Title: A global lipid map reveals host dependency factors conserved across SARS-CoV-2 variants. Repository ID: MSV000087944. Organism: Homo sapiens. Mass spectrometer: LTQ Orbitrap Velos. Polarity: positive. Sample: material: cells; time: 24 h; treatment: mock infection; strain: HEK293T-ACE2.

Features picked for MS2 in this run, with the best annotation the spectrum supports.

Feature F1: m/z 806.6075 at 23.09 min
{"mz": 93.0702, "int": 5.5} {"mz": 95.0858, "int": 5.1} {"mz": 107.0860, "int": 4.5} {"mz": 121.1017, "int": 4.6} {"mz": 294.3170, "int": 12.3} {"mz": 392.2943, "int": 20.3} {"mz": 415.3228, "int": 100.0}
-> The ion is C47H85NO7P+. Class: Glycerophospholipids.
Assigned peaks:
- 93.0702 C7H9+
- 95.0858 C7H11+
- 107.0860 C8H11+
- 121.1017 C9H13+
- 294.3170 C20H40N+
- 392.2943 C20H43NO4P+
- 415.3228 C27H43O3+

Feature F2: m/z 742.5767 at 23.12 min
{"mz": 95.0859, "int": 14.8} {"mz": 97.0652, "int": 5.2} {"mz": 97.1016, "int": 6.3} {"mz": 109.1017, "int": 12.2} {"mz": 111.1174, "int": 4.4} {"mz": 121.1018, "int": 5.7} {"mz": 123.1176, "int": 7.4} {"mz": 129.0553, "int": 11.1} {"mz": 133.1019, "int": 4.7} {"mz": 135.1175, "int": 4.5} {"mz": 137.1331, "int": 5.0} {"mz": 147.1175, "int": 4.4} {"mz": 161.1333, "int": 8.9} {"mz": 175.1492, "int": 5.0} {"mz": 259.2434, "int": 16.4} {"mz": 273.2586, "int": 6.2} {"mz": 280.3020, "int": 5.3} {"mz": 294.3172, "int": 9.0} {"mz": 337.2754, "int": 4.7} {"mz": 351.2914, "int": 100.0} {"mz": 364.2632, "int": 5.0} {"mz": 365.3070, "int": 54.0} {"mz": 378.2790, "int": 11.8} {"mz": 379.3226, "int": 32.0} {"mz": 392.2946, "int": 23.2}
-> Likely formula C42H80NO7P ([M+H]+, ion C42H81NO7P+). Class: Glycerophospholipids.
Assigned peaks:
- 95.0859 C7H11+
- 97.0652 C6H9O+
- 97.1016 C7H13+
- 109.1017 C8H13+
- 111.1174 C8H15+
- 121.1018 C9H13+
- 123.1176 C9H15+
- 129.0553 C6H9O3+
- 133.1019 C10H13+
- 135.1175 C10H15+
- 137.1331 C10H17+
- 147.1175 C11H15+
- 161.1333 C12H17+
- 175.1492 C13H19+
- 259.2434 C19H31+
- 273.2586 C20H33+
- 280.3020 C19H38N+
- 294.3172 C20H40N+
- 337.2754 C21H37O3+
- 351.2914 C22H39O3+
- 364.2632 C18H39NO4P+
- 365.3070 C23H41O3+
- 378.2790 C19H41NO4P+
- 379.3226 C24H43O3+
- 392.2946 C20H43NO4P+

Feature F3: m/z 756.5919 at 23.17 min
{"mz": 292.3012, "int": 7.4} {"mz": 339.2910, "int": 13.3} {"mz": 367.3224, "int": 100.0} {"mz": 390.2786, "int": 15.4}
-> The ion is C43H83NO7P+. Class: Glycerophospholipids.
Assigned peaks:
- 292.3012 C20H38N+
- 339.2910 C21H39O3+
- 367.3224 C23H43O3+
- 390.2786 C20H41NO4P+
